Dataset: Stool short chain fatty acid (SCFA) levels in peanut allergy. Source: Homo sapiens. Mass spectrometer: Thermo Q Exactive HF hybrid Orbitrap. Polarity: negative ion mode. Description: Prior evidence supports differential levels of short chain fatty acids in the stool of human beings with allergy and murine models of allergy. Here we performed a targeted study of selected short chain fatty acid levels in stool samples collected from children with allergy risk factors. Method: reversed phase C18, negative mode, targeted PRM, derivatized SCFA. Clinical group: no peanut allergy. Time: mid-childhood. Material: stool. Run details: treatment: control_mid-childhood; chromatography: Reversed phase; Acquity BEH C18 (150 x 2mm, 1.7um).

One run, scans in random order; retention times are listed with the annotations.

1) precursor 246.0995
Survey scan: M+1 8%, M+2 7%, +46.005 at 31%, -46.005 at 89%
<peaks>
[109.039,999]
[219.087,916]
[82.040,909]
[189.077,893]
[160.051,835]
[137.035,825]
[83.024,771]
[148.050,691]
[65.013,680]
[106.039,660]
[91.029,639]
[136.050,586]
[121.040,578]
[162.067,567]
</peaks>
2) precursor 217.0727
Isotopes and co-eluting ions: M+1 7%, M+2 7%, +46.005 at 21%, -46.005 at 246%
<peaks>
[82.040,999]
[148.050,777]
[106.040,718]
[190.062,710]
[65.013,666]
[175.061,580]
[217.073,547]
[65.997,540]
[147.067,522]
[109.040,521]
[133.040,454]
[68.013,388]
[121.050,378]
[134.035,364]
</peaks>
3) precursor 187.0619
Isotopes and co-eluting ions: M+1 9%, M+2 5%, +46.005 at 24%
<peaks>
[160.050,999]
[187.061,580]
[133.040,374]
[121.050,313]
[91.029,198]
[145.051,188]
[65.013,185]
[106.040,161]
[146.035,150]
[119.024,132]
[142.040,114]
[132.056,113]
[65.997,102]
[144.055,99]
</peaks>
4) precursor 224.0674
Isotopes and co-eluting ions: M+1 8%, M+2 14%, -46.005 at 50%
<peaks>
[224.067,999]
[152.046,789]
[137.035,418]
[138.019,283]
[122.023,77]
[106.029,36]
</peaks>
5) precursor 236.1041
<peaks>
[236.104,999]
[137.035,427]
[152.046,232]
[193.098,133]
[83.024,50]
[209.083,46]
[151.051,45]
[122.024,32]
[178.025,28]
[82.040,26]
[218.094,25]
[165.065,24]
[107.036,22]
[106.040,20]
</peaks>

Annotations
1 (246.0995): Composition C11H12N5O2-; not identified further. This ion alone may not settle the call. (p = 0.91). RT = 9.3 min.
Peak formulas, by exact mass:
- 219.087 = C10H11N4O2- (HCN lost)
- 189.077 = C9H9N4O- (C2H3NO lost)
- 162.067 = C8H8N3O- (C3H4N2O lost)
- 160.051 = C8H6N3O- (C3H6N2O lost)
- 148.050 = C7H6N3O- (C4H6N2O lost)
- 137.035 = C6H5N2O2- (C5H7N3 lost)
- 83.024 = C3H3N2O- (C8H9N3O lost)
- 82.040 = C3H4N3- (C8H8N2O2 lost)
2 (217.0727): Composition C10H9N4O2-; not identified further. RT = 9.7 min.
Peak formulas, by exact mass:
- 217.073 = C10H9N4O2- (precursor)
- 190.062 = C9H8N3O2- (HCN lost)
- 175.061 = C8H7N4O- (C2H2O lost)
- 148.050 = C7H6N3O- (C3H3NO lost)
- 147.067 = C7H7N4- (C3H2O2 lost)
- 134.035 = C6H4N3O- (C4H5NO lost)
- 133.040 = C7H5N2O- (C3H4N2O lost)
- 109.040 = C5H5N2O- (C5H4N2O lost)
- 106.040 = C5H4N3- (C5H5NO2 lost)
- 82.040 = C3H4N3- (C7H5NO2 lost)
- 68.013 = C3H2NO- (C7H7N3O lost)
- 65.997 = C3NO- (C7H9N3O lost)
3 (187.0619): Composition C9H7N4O-; not identified further. Possibly formed in the source. RT = 8.5 min.
Peak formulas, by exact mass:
- 187.061 = C9H7N4O- (precursor)
- 160.050 = C8H6N3O- (HCN lost)
- 146.035 = C7H4N3O- (C2H3N lost)
- 145.051 = C7H5N4- (C2H2O lost)
- 144.055 = C8H6N3- (HNCO lost)
- 133.040 = C7H5N2O- (C2H2N2 lost)
- 106.040 = C5H4N3- (C4H3NO lost)
- 91.029 = C5H3N2- (C4H4N2O lost)
- 65.013 = C3HN2- (C6H6N2O lost)
4 (224.0674): Composition C9H10N3O4-; not identified further. Likely class: Benzene and substituted derivatives. RT = 5.6 min.
Peak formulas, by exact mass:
- 224.067 = C9H10N3O4- (precursor)
- 152.046 = C6H6N3O2- (C3H4O2 lost)
- 138.019 = C6H4NO3- (C3H6N2O lost)
- 137.035 = C6H5N2O2- (C3H5NO2 lost)
- 106.029 = C6H4NO- (C3H6N2O3 lost)
5 (236.1041): C11H14N3O3-; most likely C11H15N3O3 as [M-H]-. No structure assigned. RT = 9.7 min.
Structure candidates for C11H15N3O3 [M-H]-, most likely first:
- N'-(4-nitrophenyl)pentanehydrazide, CCCCC(=O)NNc1ccc([N+](=O)[O-])cc1: 0.25
- CC(C)CC(=O)NNc1ccc([N+](=O)[O-])cc1 (in silico): 0.04
- not listed: 0.71
Peak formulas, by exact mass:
- 236.104 = C11H14N3O3- (precursor)
- 218.094 = C11H12N3O2- (H2O lost)
- 193.098 = C10H13N2O2- (HNCO lost)
- 178.025 = C7H4N3O3- (C4H10 lost)
- 152.046 = C6H6N3O2- (C5H8O lost)
- 151.051 = C7H7N2O2- (C4H7NO lost)
- 137.035 = C6H5N2O2- (C5H9NO lost)
- 122.024 = C6H4NO2- (C5H10N2O lost)
- 106.040 = C5H4N3- (C6H10O3 lost)
- 83.024 = C3H3N2O- (C8H11NO2 lost)
- 82.040 = C3H4N3- (C8H10O3 lost)
